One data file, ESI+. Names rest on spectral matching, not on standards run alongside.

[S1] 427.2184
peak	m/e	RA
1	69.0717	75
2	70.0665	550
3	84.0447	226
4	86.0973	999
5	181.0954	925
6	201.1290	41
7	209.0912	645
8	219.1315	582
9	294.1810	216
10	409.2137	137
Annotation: Ion C19H31N4O7+, likely [M+H]+ of C19H30N4O7; structure open. Class: Polypeptides. Observed at 4.3 min.
Assigned peaks: 294.1810: C15H24N3O3+ | 209.0912: C10H13N2O3+ | 201.1290: C14H17O+ | 86.0973: C5H12N+ | 84.0447: C4H6NO+

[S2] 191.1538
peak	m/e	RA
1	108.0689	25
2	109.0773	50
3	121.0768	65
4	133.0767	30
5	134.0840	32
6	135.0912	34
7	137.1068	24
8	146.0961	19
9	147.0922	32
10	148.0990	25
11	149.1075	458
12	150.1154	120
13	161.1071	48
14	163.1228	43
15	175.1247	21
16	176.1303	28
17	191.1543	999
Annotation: Ion C12H19N2+, likely [M+H]+ of C12H18N2; structure open. Observed at 4.3 min.
Assigned peaks: 191.1543: C12H19N2+ (precursor) | 163.1228: C10H15N2+ | 161.1071: C10H13N2+ | 150.1154: C9H14N2+• | 149.1075: C9H13N2+ | 147.0922: C9H11N2+ | 146.0961: C10H12N+ | 137.1068: C8H13N2+ | 135.0912: C8H11N2+ | 133.0767: C8H9N2+ | 121.0768: C7H9N2+ | 109.0773: C6H9N2+

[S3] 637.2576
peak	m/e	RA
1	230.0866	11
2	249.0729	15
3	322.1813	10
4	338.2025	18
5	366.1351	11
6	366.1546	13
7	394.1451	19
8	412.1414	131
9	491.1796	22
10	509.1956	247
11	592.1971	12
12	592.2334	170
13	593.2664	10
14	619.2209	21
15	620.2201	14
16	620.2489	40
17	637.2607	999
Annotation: Ion C29H38N6NaO9+, likely [M+Na]+ of C29H38N6O9; structure open. Class: Polypeptides. This ion alone may not settle the call. Observed at 4.4 min.
Assigned peaks: 637.2607: C29H38N6NaO9+ (precursor) | 593.2664: C28H38N6NaO7+ | 394.1451: C26H20NO3+ | 338.2025: C12H28N5O6+ | 322.1813: C21H24NO2+

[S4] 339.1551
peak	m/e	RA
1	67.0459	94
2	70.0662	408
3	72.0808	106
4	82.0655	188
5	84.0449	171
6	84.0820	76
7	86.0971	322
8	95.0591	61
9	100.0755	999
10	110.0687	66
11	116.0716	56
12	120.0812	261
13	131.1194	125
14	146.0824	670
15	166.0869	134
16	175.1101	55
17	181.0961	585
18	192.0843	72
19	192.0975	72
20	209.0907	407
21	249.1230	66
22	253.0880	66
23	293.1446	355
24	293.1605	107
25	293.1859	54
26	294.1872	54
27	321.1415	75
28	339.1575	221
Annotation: Ion C16H23N2O6+, likely [M+H]+ of C16H22N2O6; structure open. Class: Carboxylic acids and derivatives. Observed at 4.4 min.
Assigned peaks: 339.1575: C16H23N2O6+ (precursor) | 249.1230: C13H17N2O3+ | 166.0869: C9H12NO2+ | 146.0824: C6H12NO3+ | 120.0812: C8H10N+ | 116.0716: C5H10NO2+ | 100.0755: C5H10NO+ | 86.0971: C5H12N+ | 84.0820: C5H10N+ | 84.0449: C4H6NO+ | 82.0655: C5H8N+ | 72.0808: C4H10N+ | 70.0662: C4H8N+

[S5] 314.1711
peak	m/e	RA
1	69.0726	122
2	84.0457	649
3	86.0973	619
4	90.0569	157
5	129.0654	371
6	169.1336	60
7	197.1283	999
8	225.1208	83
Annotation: Composition C14H24N3O5+; not identified further. Observed at 4.5 min.
Assigned peaks: 197.1283: C10H17N2O2+ | 169.1336: C9H17N2O+ | 129.0654: C5H9N2O2+ | 86.0973: C5H12N+

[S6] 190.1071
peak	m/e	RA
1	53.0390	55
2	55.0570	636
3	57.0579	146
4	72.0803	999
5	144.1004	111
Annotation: Composition C8H16NO4+; not identified further. Class: Carboxylic acids and derivatives. Observed at 4.5 min.
Assigned peaks: 72.0803: C4H10N+ | 53.0390: C4H5+

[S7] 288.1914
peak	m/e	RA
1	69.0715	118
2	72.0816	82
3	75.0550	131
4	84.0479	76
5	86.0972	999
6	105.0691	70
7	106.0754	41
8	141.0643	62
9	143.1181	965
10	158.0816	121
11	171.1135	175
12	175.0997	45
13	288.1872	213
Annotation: Ion C13H26N3O4+, likely [M+H]+ of C13H25N3O4; structure open. Observed at 4.8 min.
Possible structures for C13H25N3O4 [M+H]+ (probability): Gly-Ile-Val, CCC(C)C(NC(=O)CN)C(=O)NC(C(=O)O)C(C)C (23%) | Gly-Leu-Val, CC(C)CC(NC(=O)CN)C(=O)NC(C(=O)O)C(C)C (7%) | none of these (70%)
Assigned peaks: 171.1135: C8H15N2O2+ | 158.0816: C7H12NO3+ | 143.1181: C7H15N2O+ | 105.0691: C8H9+ | 86.0972: C5H12N+ | 75.0550: C2H7N2O+ | 72.0816: C4H10N+

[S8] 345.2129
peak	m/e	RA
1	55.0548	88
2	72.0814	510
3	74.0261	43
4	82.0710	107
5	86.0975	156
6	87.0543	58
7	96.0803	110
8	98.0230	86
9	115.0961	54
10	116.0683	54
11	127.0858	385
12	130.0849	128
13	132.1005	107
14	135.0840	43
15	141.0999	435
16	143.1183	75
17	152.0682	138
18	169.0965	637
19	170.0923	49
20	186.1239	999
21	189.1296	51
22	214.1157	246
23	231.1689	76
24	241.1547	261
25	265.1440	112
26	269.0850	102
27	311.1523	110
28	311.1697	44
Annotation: Ion C15H29N4O5+, likely [M+H]+ of C15H28N4O5; structure open. Observed at 5.0 min.
Possible structures for C15H28N4O5 [M+H]+ (probability): Asn-Val-Ile, CCC(C)C(NC(=O)C(NC(=O)C(N)CC(N)=O)C(C)C)C(=O)O (11%) | Asn-Val-Leu, CC(C)CC(NC(=O)C(NC(=O)C(N)CC(N)=O)C(C)C)C(=O)O (5%) | none of these (84%)
Assigned peaks: 241.1547: C12H21N2O3+ | 186.1239: C8H16N3O2+ | 170.0923: C7H12N3O2+ | 169.0965: C8H13N2O2+ | 143.1183: C7H15N2O+ | 127.0858: C6H11N2O+ | 98.0230: C4H4NO2+ | 96.0803: C6H10N+ | 86.0975: C5H12N+ | 72.0814: C4H10N+ | 55.0548: C4H7+

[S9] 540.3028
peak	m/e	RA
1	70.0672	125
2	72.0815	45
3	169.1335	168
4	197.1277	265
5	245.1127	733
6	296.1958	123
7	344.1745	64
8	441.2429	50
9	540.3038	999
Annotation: Ion C25H42N5O8+, likely [M+H]+ of C25H41N5O8; structure open. Observed at 5.0 min.
Possible structures for C25H41N5O8 [M+H]+ (probability): CC(C)C(N)C(=O)N1CCCC1C(=O)NC(C(=O)N1CCCC1C(=O)NC(CCC(=O)O)C(=O)O)C(C)C (in silico) (17%) | none of these (83%)
Assigned peaks: 540.3038: C25H42N5O8+ (precursor) | 296.1958: C15H26N3O3+ | 245.1127: C10H17N2O5+ | 169.1335: C9H17N2O+ | 72.0815: C4H10N+

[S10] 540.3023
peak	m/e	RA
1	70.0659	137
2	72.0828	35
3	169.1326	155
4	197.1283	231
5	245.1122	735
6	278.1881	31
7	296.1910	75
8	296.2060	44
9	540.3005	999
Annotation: Ion C25H42N5O8+, likely [M+H]+ of C25H41N5O8; structure open. Observed at 5.0 min.
Possible structures for C25H41N5O8 [M+H]+ (probability): CC(C)C(N)C(=O)N1CCCC1C(=O)NC(C(=O)N1CCCC1C(=O)NC(CCC(=O)O)C(=O)O)C(C)C (in silico) (17%) | none of these (83%)
Assigned peaks: 540.3005: C25H42N5O8+ (precursor) | 197.1283: C10H17N2O2+ | 70.0659: C4H8N+

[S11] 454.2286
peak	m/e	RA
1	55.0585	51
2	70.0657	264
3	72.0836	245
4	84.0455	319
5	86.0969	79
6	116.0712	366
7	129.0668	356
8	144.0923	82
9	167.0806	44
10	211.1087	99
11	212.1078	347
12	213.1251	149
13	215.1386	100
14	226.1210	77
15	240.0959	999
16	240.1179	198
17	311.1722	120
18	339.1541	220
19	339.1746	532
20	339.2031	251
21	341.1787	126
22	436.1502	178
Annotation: Ion C20H32N5O7+, likely [M+H]+ of C20H31N5O7; structure open. Observed at 5.1 min.
Possible structures for C20H31N5O7 [M+H]+ (probability): CC(C)C(NC(=O)C(CCC(N)=O)NC(=O)C1CCC(=O)N1)C(=O)N1CCCC1C(=O)O (in silico) (17%) | none of these (83%)
Assigned peaks: 339.2031: C16H27N4O4+ | 311.1722: C14H23N4O4+ | 240.1179: C7H18N3O6+ | 215.1386: C10H19N2O3+ | 213.1251: C10H17N2O3+ | 212.1078: C14H14NO+ | 211.1087: C10H15N2O3+ | 129.0668: C5H9N2O2+ | 116.0712: C5H10NO2+ | 86.0969: C5H12N+ | 84.0455: C4H6NO+ | 70.0657: C4H8N+

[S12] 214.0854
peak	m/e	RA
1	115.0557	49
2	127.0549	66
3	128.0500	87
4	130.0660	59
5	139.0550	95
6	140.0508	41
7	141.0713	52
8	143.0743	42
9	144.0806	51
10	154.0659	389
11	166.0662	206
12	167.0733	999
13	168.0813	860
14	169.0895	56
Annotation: Composition C13H12NO2+; not identified further. Observed at 5.4 min.
Assigned peaks: 168.0813: C12H10N+ | 167.0733: C12H9N+• | 166.0662: C12H8N+ | 154.0659: C11H8N+ | 144.0806: C10H10N+ | 140.0508: C10H6N+ | 139.0550: C11H7+ | 130.0660: C9H8N+ | 128.0500: C9H6N+ | 127.0549: C10H7+

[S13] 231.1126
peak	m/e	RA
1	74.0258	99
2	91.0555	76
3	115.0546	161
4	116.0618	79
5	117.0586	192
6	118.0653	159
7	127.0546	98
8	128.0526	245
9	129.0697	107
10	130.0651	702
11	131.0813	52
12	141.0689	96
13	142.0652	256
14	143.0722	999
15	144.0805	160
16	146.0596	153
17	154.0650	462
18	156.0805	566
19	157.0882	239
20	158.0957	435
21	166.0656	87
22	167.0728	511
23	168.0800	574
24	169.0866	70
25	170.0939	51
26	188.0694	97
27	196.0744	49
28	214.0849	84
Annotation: Tetrahydroharman-3-carboxylic acid, C13H14N2O2, [M+H]+, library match (level 2). SMILES CC1NC(C(=O)O)Cc2c1[nH]c1ccccc21. Class: Harmala alkaloids. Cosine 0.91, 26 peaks. Observed at 5.5 min.
Assigned peaks: 168.0800: C12H10N+ | 167.0728: C12H9N+• | 158.0957: C11H12N+ | 157.0882: C11H11N+• | 156.0805: C11H10N+ | 154.0650: C11H8N+ | 146.0596: C9H8NO+ | 144.0805: C10H10N+ | 143.0722: C10H9N+• | 142.0652: C10H8N+ | 131.0813: C5H11N2O2+ | 130.0651: C9H8N+ indolylmethyl (quinolinium) | 129.0697: C10H9+ | 127.0546: C10H7+ | 118.0653: C8H8N+ | 117.0586: C8H7N+• | 115.0546: C9H7+ | 91.0555: C7H7+

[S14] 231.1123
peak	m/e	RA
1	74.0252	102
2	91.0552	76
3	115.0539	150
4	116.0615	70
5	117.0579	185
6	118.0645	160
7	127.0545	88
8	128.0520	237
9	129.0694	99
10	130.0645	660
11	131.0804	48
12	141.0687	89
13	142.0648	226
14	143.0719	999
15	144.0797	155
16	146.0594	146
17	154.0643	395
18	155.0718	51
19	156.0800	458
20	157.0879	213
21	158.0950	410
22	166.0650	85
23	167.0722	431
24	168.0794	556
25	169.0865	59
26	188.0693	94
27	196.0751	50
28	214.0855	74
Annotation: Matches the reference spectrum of Tetrahydroharman-3-carboxylic acid. Formula C13H14N2O2, ion [M+H]+, structure CC1NC(C(=O)O)Cc2c1[nH]c1ccccc21. Regioisomers cannot be ruled out by MS2. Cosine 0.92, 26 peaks. Observed at 5.5 min.
Assigned peaks: 167.0722: C12H9N+• | 157.0879: C11H11N+• | 156.0800: C11H10N+ | 154.0643: C11H8N+ | 146.0594: C9H8NO+ | 142.0648: C10H8N+ | 130.0645: C9H8N+ indolylmethyl (quinolinium) | 129.0694: C10H9+ | 127.0545: C10H7+ | 118.0645: C8H8N+ | 117.0579: C8H7N+• | 115.0539: C9H7+ | 91.0552: C7H7+

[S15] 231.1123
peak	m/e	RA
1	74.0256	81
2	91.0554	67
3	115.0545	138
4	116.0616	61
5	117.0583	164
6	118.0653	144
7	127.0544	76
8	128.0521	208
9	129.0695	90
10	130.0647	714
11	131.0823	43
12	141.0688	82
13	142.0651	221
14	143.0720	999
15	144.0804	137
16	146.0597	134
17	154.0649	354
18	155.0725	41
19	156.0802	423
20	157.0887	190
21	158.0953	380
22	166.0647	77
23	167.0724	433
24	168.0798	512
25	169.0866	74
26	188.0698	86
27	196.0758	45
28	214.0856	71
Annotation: [M+H]+ of Tetrahydroharman-3-carboxylic acid (C13H14N2O2); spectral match. CC1NC(C(=O)O)Cc2c1[nH]c1ccccc21. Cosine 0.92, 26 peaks. Observed at 5.5 min.
Assigned peaks: 167.0724: C12H9N+• | 157.0887: C11H11N+• | 156.0802: C11H10N+ | 154.0649: C11H8N+ | 146.0597: C9H8NO+ | 144.0804: C10H10N+ | 142.0651: C10H8N+ | 131.0823: C5H11N2O2+ | 130.0647: C9H8N+ indolylmethyl (quinolinium) | 129.0695: C10H9+ | 127.0544: C10H7+ | 118.0653: C8H8N+ | 117.0583: C8H7N+• | 115.0545: C9H7+ | 91.0554: C7H7+

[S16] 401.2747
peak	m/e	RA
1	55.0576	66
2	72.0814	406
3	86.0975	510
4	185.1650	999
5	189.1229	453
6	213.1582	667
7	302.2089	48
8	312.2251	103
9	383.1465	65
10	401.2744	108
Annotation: Ion C19H37N4O5+, likely [M+H]+ of C19H36N4O5; structure open. Class: Polypeptides. Observed at 5.5 min.
Assigned peaks: 401.2744: C19H37N4O5+ (precursor) | 302.2089: C14H28N3O4+ | 189.1229: C8H17N2O3+ | 185.1650: C10H21N2O+ | 86.0975: C5H12N+ | 72.0814: C4H10N+

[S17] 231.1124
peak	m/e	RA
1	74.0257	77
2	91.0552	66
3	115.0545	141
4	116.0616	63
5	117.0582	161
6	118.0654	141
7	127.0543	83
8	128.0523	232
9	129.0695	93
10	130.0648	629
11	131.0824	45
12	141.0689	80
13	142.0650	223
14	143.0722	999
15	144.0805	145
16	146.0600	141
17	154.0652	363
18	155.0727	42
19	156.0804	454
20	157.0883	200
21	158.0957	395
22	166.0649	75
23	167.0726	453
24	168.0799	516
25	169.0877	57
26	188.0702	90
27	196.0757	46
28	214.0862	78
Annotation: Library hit: Tetrahydroharman-3-carboxylic acid; C13H14N2O2; [M+H]+; CC1NC(C(=O)O)Cc2c1[nH]c1ccccc21. Regioisomers cannot be ruled out by MS2. Class: Alkaloids and derivatives / Harmala alkaloids. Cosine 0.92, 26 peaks. Observed at 5.5 min.
Assigned peaks: 168.0799: C12H10N+ | 167.0726: C12H9N+• | 158.0957: C11H12N+ | 157.0883: C11H11N+• | 156.0804: C11H10N+ | 154.0652: C11H8N+ | 146.0600: C9H8NO+ | 144.0805: C10H10N+ | 143.0722: C10H9N+• | 142.0650: C10H8N+ | 131.0824: C5H11N2O2+ | 130.0648: C9H8N+ indolylmethyl (quinolinium) | 129.0695: C10H9+ | 127.0543: C10H7+ | 118.0654: C8H8N+ | 117.0582: C8H7N+• | 115.0545: C9H7+ | 91.0552: C7H7+

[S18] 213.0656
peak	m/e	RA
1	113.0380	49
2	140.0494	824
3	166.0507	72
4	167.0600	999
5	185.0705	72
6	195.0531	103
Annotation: Composition C12H9N2O2+; not identified further. Observed at 5.5 min.
Assigned peaks: 185.0705: C11H9N2O+ | 167.0600: C11H7N2+ | 140.0494: C10H6N+ | 113.0380: C9H5+

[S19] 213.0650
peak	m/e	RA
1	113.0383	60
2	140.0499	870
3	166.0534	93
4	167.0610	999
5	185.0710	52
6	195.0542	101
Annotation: Ion C12H9N2O2+, likely [M+H]+ of C12H8N2O2; structure open. Observed at 5.6 min.
Assigned peaks: 185.0710: C11H9N2O+ | 167.0610: C11H7N2+ | 140.0499: C10H6N+ | 113.0383: C9H5+

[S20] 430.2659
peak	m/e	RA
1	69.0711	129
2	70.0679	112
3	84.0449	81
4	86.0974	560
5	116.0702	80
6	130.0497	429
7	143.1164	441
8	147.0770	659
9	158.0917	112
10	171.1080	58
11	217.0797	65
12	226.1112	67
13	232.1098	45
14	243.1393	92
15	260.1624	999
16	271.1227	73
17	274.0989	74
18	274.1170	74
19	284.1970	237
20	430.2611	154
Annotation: Ion C19H36N5O6+, likely [M+H]+ of C19H35N5O6; structure open. Class: Polypeptides. Observed at 5.6 min.
Possible structures for C19H35N5O6 [M+H]+ (probability): CC(C)CC(NC(=O)C(NC(=O)C(C)N)C(C)C)C(=O)NC(CCC(N)=O)C(=O)O (in silico) (9%) | CCC(C)C(NC(=O)C(NC(=O)C(C)N)C(C)C)C(=O)NC(CCC(N)=O)C(=O)O (in silico) (3%) | none of these (88%)
Assigned peaks: 284.1970: C14H26N3O3+ | 243.1393: C16H19O2+ | 158.0917: C6H12N3O2+ | 147.0770: C5H11N2O3+ | 130.0497: C5H8NO3+ | 116.0702: C5H10NO2+ | 86.0974: C5H12N+ | 84.0449: C4H6NO+ | 69.0711: C5H9+

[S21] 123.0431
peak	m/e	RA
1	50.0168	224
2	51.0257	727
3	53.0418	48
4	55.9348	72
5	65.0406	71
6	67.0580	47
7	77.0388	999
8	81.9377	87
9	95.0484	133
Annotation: Ion C7H7O2+, likely [M+H]+ of C7H6O2; structure open. Observed at 5.6 min.
Possible structures for C7H6O2 [M+H]+ (probability): 4-hydroxybenzaldehyde, O=Cc1ccc(O)cc1 (11%) | 3-Hydroxybenzaldehyde, O=Cc1cccc(O)c1 (7%) | 2-Hydroxybenzaldehyde, O=Cc1ccccc1O (4%) | none of these (78%)
Assigned peaks: 95.0484: C6H7O+ | 77.0388: C6H5+

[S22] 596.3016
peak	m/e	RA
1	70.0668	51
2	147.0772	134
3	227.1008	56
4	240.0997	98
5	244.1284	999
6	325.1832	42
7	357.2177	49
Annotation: Ion C26H42N7O9+, likely [M+H]+ of C26H41N7O9; structure open. Class: Polypeptides. Observed at 5.7 min.
Assigned peaks: 357.2177: C21H29N2O3+ | 325.1832: C10H25N6O6+ | 147.0772: C5H11N2O3+

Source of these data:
Source given for the study: vinegar
Instrument: Agilent 5977B,  TripleTOF5600
This injection: material: commercial vinegar
Dataset: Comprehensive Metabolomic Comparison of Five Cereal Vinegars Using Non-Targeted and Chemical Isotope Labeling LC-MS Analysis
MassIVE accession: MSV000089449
